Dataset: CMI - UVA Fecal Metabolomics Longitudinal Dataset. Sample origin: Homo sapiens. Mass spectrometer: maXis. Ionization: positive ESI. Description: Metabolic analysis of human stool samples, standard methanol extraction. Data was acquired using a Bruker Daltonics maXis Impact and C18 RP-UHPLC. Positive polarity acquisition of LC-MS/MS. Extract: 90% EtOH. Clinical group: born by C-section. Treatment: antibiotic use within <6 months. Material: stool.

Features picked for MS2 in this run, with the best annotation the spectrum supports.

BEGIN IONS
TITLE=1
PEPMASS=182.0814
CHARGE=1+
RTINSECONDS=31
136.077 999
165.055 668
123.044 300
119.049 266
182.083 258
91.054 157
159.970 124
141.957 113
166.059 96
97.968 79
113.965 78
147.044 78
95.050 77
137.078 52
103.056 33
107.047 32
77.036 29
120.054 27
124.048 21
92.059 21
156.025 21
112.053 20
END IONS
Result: The ion is C9H12NO3+. Class: Carboxylic acids and derivatives. Estimated probability 1.00.
Peak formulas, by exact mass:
m/z 91.054 C7H7+ (loss of C2H5NO3)
m/z 95.050 C6H7O+ (loss of C3H5NO2)
m/z 119.049 C8H7O+ (loss of CH5NO2)
m/z 123.044 C7H7O2+ (loss of C2H5NO)
m/z 136.077 C8H10NO+ (loss of CH2O2)
m/z 147.044 C9H7O2+ (loss of H2O + NH3)
m/z 165.055 C9H9O3+ (loss of NH3)
m/z 182.083 C9H12NO3+ (precursor)

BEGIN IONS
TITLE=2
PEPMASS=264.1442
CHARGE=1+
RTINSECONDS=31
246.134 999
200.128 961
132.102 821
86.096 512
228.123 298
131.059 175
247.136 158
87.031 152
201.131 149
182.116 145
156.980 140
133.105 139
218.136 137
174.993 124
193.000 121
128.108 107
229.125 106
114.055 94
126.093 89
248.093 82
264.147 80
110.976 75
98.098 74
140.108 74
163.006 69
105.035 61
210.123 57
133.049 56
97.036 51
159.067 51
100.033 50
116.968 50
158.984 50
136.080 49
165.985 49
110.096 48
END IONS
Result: Likely formula C11H21NO6 ([M+H]+, ion C11H22NO6+). Class: Carboxylic acids and derivatives. Estimated probability 0.93.
Peak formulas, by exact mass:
m/z 86.096 C5H12N+ (loss of C6H10O6)
m/z 110.096 C7H12N+ (loss of C4H10O6)
m/z 114.055 C5H8NO2+ (loss of C6H14O4)
m/z 132.102 C6H14NO2+ (loss of C5H8O4)
m/z 140.108 C8H14NO+ (loss of C3H8O5)
m/z 200.128 C10H18NO3+ (loss of CH2O2 + H2O)
m/z 228.123 C11H18NO4+ (loss of 2 H2O)
m/z 246.134 C11H20NO5+ (loss of H2O)
m/z 264.147 C11H22NO6+ (precursor)

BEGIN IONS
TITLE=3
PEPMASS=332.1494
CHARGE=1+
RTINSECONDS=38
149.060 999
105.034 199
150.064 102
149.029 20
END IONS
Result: [M+NH4]+ of C18H18O5: Diethylene glycol dibenzoate, O=C(OCCOCCOC(=O)c1ccccc1)c1ccccc1. Class: Benzene and substituted derivatives. Estimated probability 0.97.
Chance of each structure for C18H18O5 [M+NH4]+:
Diethylene glycol dibenzoate, O=C(OCCOCCOC(=O)c1ccccc1)c1ccccc1, p=0.97
not listed, p=0.03
Peak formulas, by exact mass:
m/z 105.034 C7H5O+ benzoyl
m/z 149.060 C9H9O2+ (*CCOC(=O)c1ccccc1)

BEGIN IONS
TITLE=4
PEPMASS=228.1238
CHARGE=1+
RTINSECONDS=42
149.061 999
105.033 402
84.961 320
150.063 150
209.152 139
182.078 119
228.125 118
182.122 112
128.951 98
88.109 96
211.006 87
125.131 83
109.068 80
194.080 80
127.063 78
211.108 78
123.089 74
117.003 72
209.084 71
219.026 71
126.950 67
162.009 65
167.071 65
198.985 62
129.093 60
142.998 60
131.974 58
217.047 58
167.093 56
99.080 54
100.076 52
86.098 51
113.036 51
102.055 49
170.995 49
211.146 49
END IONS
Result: The ion is C11H18NO4+. Estimated probability 0.98.
Chance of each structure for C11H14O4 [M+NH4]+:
2-(2-Hydroxyethoxy)ethyl benzoate, O=C(OCCOCCO)c1ccccc1, p=0.10
not listed, p=0.90
Peak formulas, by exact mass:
m/z 86.098 C5H12N+ (loss of C6H6O4)
m/z 99.080 C6H11O+ (loss of C5H7NO3)
m/z 100.076 C5H10NO+ (loss of C6H8O3)
m/z 102.055 C4H8NO2+ (loss of C7H10O2)
m/z 105.033 C7H5O+ (loss of C4H13NO3)
m/z 149.061 C9H9O2+ (loss of C2H9NO2)
m/z 167.071 C9H11O3+ (loss of C2H7NO)
m/z 228.125 C11H18NO4+ (precursor)

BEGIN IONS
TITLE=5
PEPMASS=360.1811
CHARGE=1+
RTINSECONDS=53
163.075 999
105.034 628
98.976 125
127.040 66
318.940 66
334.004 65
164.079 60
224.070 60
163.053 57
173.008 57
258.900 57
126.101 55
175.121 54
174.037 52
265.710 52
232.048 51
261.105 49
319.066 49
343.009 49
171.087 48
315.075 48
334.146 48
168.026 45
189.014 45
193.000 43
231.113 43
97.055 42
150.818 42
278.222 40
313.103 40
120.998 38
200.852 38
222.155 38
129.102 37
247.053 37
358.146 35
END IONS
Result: The ion is C20H26NO5+. Estimated probability 0.98.
Peak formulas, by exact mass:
m/z 105.034 C7H5O+
m/z 127.040 C6H7O3+
m/z 163.075 C10H11O2+ (loss of C10H15NO3)

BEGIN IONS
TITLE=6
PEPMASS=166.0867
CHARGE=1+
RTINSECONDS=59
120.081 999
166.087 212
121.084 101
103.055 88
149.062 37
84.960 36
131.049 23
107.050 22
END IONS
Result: Level 2: Phenylalanine | C9H11NO2 | [M+H]+ | O=C(O)C(N)Cc1ccccc1.
Peak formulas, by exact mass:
m/z 103.055 C8H7+ (loss of CH5NO2)
m/z 107.050 C7H7O+ (loss of C2H5NO)
m/z 120.081 C8H10N+ (loss of CH2O2)
m/z 131.049 C9H7O+ (loss of H2O + NH3)
m/z 166.087 C9H12NO2+ (precursor)

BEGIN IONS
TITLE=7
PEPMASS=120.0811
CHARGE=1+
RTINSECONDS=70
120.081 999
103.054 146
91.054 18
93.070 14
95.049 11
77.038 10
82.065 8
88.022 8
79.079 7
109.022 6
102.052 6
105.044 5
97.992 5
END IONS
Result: The ion is C8H10N+. Estimated probability 1.00.
Peak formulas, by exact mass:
m/z 77.038 C6H5+ (loss of C2H5N)
m/z 82.065 C5H8N+ (loss of C3H2)
m/z 91.054 C7H7+ (loss of CH3N)
m/z 93.070 C7H9+ (loss of HCN)
m/z 103.054 C8H7+ (loss of NH3)
m/z 120.081 C8H10N+ (precursor)

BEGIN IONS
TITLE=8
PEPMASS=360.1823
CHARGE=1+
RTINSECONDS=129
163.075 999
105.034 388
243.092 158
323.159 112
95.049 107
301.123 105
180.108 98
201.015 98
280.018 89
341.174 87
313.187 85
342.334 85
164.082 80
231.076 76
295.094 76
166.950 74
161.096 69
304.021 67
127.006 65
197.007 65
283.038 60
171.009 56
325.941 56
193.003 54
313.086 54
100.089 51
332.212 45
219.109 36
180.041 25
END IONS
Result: The ion is C20H26NO5+. Estimated probability 0.93.
Peak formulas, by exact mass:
m/z 95.049 C6H7O+
m/z 105.034 C7H5O+
m/z 161.096 C11H13O+ (loss of C9H13NO4)
m/z 163.075 C10H11O2+ (loss of C10H15NO3)

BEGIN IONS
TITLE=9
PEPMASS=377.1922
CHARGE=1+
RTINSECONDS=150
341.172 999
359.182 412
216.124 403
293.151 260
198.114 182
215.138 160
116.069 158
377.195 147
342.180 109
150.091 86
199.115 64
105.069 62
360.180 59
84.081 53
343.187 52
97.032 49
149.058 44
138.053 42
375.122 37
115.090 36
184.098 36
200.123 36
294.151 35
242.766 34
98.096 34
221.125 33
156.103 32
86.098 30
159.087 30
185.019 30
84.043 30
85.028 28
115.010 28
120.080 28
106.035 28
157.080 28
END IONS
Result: Likely formula C16H28N2O8 ([M+H]+, ion C16H29N2O8+). Estimated probability 0.94.
Chance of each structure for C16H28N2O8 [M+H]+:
CC(C)C(NCC(=O)C(O)C(O)C(O)CO)C(=O)N1CCCC1C(=O)O (in silico), p=0.11
not listed, p=0.89
Peak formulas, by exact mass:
m/z 84.081 C5H10N+
m/z 150.091 C9H12NO+
m/z 216.124 C10H18NO4+ (loss of C6H11NO4)
m/z 293.151 C15H21N2O4+ (loss of CH8O4)
m/z 341.172 C16H25N2O6+ (loss of 2 H2O)
m/z 342.180 C16H26N2O6+•
m/z 359.182 C16H27N2O7+ (loss of H2O)
m/z 377.195 C16H29N2O8+ (precursor)

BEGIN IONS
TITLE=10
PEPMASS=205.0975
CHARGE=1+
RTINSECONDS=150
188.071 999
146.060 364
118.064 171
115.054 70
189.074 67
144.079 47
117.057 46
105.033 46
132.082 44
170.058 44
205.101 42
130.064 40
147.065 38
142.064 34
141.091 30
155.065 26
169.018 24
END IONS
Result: Tryptophan, C11H12N2O2, [M+H]+, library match (level 2). SMILES NC(Cc1c[nH]c2ccccc12)C(=O)O Alternative with the same formula: O=C(O)CNCc1c[nH]c2ccccc12.
Peak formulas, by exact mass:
m/z 115.054 C9H7+ (loss of C2H6N2O2)
m/z 142.064 C10H8N+ (loss of CH5NO2)
m/z 146.060 C9H8NO+ (loss of C2H5NO)
m/z 188.071 C11H10NO2+ (loss of NH3)

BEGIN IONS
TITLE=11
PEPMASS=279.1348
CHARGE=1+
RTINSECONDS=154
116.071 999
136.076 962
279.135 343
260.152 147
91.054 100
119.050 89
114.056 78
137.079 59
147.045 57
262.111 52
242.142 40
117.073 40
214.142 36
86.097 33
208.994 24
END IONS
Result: Level 2: tyrosyl-proline | C14H18N2O4 | [M+H]+ | NC(Cc1ccc(O)cc1)C(=O)N1CCCC1C(=O)O. (Organic acids and derivatives > Carboxylic acids and derivatives).
Peak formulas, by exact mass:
m/z 86.097 C5H12N+ (loss of C9H7NO4)
m/z 91.054 C7H7+ benzyl/tropylium
m/z 114.056 C5H8NO2+ (*N1CCCC1C(=O)O)
m/z 116.071 C5H10NO2+ (*N1CCCC1C(=O)O)
m/z 119.050 C8H7O+ (loss of C6H12N2O3)
m/z 136.076 C8H10NO+ tyrosine immonium
m/z 279.135 C14H19N2O4+ (precursor)

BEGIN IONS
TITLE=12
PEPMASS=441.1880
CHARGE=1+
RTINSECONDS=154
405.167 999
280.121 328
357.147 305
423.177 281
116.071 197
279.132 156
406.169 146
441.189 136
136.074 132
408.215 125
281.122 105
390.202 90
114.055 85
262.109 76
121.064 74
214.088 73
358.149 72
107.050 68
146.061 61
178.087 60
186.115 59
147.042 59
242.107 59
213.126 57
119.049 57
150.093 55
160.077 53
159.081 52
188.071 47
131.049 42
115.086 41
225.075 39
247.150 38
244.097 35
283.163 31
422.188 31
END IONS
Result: Likely formula C20H28N2O9 ([M+H]+, ion C20H29N2O9+). Class: Carboxylic acids and derivatives. Estimated probability 0.91.
Chance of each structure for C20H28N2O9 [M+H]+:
O=C(CNC(Cc1ccc(O)cc1)C(=O)N1CCCC1C(=O)O)C(O)C(O)C(O)CO (in silico), p=0.07
O=C(O)C1CCCN1C(=O)C(Cc1ccc(O)cc1)NCC1(O)OC(CO)C(O)C1O (in silico), p=0.06
not listed, p=0.87
Peak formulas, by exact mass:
m/z 107.050 C7H7O+
m/z 114.055 C5H8NO2+
m/z 115.086 C5H11N2O+
m/z 116.071 C5H10NO2+
m/z 119.049 C8H7O+
m/z 121.064 C8H9O+
m/z 131.049 C9H7O+
m/z 159.081 C11H11O+
m/z 178.087 C10H12NO2+
m/z 188.071 C11H10NO2+
m/z 214.088 C13H12NO2+
m/z 262.109 C14H16NO4+ (loss of C6H13NO5)
m/z 280.121 C17H16N2O2+•
m/z 357.147 C19H21N2O5+ (loss of CH8O4)
m/z 405.167 C20H25N2O7+ (loss of 2 H2O)
m/z 423.177 C20H27N2O8+ (loss of H2O)
m/z 441.189 C20H29N2O9+ (precursor)

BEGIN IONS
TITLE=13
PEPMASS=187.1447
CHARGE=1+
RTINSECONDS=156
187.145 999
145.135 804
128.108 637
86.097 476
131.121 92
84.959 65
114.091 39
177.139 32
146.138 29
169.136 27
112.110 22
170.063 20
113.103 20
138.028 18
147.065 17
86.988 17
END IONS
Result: C9H18N2O2, seen as [M+H]+. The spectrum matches N-(5-acetamidopentyl)acetamide, C(CCCCNC(C)=O)NC(C)=O (MSI level 2). Class: Organic acids and derivatives / Carboxylic acids and derivatives.
Peak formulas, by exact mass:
m/z 86.097 C5H12N+ (loss of C4H7NO2)
m/z 114.091 C6H12NO+ (*CCCCNC(C)=O)
m/z 128.108 C7H14NO+ (*CCCCCNC(C)=O)
m/z 145.135 C7H17N2O+ (loss of C2H2O)
m/z 187.145 C9H19N2O2+ (precursor)

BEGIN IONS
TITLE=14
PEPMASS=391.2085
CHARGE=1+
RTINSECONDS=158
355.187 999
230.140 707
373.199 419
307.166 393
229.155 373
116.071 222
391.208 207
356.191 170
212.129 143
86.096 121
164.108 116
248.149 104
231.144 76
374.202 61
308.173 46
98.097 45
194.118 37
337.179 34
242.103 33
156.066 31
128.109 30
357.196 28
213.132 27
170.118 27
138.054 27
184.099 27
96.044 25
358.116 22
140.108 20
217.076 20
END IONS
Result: Likely formula C17H30N2O8 ([M+H]+, ion C17H31N2O8+). Class: Carboxylic acids and derivatives. Estimated probability 0.92.
Chance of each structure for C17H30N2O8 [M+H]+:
CC(C)CC(NCC(=O)C(O)C(O)C(O)CO)C(=O)N1CCCC1C(=O)O (in silico), p=0.17
CCC(C)C(NCC(=O)C(O)C(O)C(O)CO)C(=O)N1CCCC1C(=O)O (in silico), p=0.03
not listed, p=0.80
Peak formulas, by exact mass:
m/z 86.096 C5H12N+
m/z 98.097 C6H12N+
m/z 116.071 C5H10NO2+
m/z 164.108 C10H14NO+
m/z 212.129 C11H18NO3+ (loss of C6H13NO5)
m/z 229.155 C11H21N2O3+ (loss of C6H10O5)
m/z 230.140 C11H20NO4+ (loss of C6H11NO4)
m/z 248.149 C11H22NO5+ (loss of C6H9NO3)
m/z 307.166 C16H23N2O4+ (loss of CH8O4)
m/z 355.187 C17H27N2O6+ (loss of 2 H2O)
m/z 373.199 C17H29N2O7+ (loss of H2O)
m/z 391.208 C17H31N2O8+ (precursor)

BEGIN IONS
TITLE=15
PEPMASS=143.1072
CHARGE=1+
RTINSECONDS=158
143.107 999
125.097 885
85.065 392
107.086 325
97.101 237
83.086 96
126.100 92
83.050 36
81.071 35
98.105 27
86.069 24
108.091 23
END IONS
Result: Likely formula C8H14O2 ([M+H]+, ion C8H15O2+). Estimated probability 0.79.
Peak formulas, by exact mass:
m/z 83.050 C5H7O+ (loss of C3H8O)
m/z 83.086 C6H11+ (loss of C2H4O2)
m/z 85.065 C5H9O+ (loss of C3H6O)
m/z 97.101 C7H13+ (loss of CH2O2)
m/z 107.086 C8H11+ (loss of 2 H2O)
m/z 125.097 C8H13O+ (loss of H2O)
m/z 143.107 C8H15O2+ (precursor)

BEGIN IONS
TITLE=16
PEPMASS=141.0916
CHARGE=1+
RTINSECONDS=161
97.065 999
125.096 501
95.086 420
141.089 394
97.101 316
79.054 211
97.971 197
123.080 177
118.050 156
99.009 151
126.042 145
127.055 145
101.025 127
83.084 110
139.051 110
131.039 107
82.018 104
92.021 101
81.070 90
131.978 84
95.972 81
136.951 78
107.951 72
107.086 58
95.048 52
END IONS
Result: The ion is C8H13O2+. Estimated probability 0.97.
Peak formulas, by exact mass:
m/z 79.054 C6H7+ (loss of C2H6O2)
m/z 81.070 C6H9+ (loss of C2H4O2)
m/z 95.086 C7H11+ (loss of CH2O2)
m/z 97.065 C6H9O+ (loss of C2H4O)
m/z 97.101 C7H13+ (loss of CO2)
m/z 123.080 C8H11O+ (loss of H2O)

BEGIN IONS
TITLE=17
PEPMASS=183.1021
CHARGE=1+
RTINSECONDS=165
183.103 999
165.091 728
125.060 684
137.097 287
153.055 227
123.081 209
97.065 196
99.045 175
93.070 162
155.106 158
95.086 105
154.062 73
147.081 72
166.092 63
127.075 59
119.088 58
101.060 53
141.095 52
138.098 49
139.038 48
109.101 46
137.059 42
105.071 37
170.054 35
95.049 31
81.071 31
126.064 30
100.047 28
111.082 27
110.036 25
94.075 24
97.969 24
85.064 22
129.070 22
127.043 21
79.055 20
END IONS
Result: Likely formula C10H14O3 ([M+H]+, ion C10H15O3+). Estimated probability 0.87.
Peak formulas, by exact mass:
m/z 93.070 C7H9+ (loss of C3H6O3)
m/z 95.049 C6H7O+ (loss of C4H8O2)
m/z 95.086 C7H11+ (loss of C3H4O3)
m/z 97.065 C6H9O+ (loss of C4H6O2)
m/z 99.045 C5H7O2+ (loss of C5H8O)
m/z 101.060 C5H9O2+ (loss of C5H6O)
m/z 105.071 C8H9+ (loss of C2H6O3)
m/z 109.101 C8H13+ (loss of C2H2O3)
m/z 123.081 C8H11O+ (loss of C2H4O2)
m/z 125.060 C7H9O2+ (loss of C3H6O)
m/z 127.075 C7H11O2+ (loss of C3H4O)
m/z 137.097 C9H13O+ (loss of CH2O2)
m/z 147.081 C10H11O+ (loss of 2 H2O)
m/z 153.055 C8H9O3+ (loss of C2H6)
m/z 154.062 C8H10O3+•
m/z 165.091 C10H13O2+ (loss of H2O)
m/z 183.103 C10H15O3+ (precursor)

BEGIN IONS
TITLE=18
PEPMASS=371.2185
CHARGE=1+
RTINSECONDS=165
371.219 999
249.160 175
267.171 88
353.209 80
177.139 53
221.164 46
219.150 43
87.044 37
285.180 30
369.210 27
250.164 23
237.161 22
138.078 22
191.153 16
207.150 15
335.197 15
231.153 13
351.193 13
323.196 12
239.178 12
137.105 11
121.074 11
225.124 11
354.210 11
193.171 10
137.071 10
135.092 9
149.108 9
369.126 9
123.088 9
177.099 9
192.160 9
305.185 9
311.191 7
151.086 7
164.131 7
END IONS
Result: Likely formula C18H30N2O6 ([M+H]+, ion C18H31N2O6+). Estimated probability 0.76.
Peak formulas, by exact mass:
m/z 87.044 C4H7O2+
m/z 135.092 C8H11N2+
m/z 137.071 C7H9N2O+
m/z 149.108 C9H13N2+
m/z 151.086 C8H11N2O+
m/z 177.139 C11H17N2+ (loss of C7H14O6)
m/z 192.160 C9H22NO3+ (loss of C9H9NO3)
m/z 193.171 C12H21N2+ (loss of C6H10O6)
m/z 207.150 C12H19N2O+ (loss of C6H12O5)
m/z 219.150 C13H19N2O+ (loss of C5H12O5)
m/z 225.124 C11H17N2O3+ (loss of C7H14O3)
m/z 237.161 C13H21N2O2+ (loss of C5H10O4)
m/z 249.160 C14H21N2O2+ (loss of C4H10O4)
m/z 267.171 C14H23N2O3+ (loss of C4H8O3)
m/z 285.180 C14H25N2O4+ (loss of C4H6O2)
m/z 305.185 C17H25N2O3+ (loss of CH6O3)
m/z 323.196 C17H27N2O4+ (loss of CH4O2)
m/z 335.197 C18H27N2O4+ (loss of 2 H2O)
m/z 353.209 C18H29N2O5+ (loss of H2O)
m/z 371.219 C18H31N2O6+ (precursor)
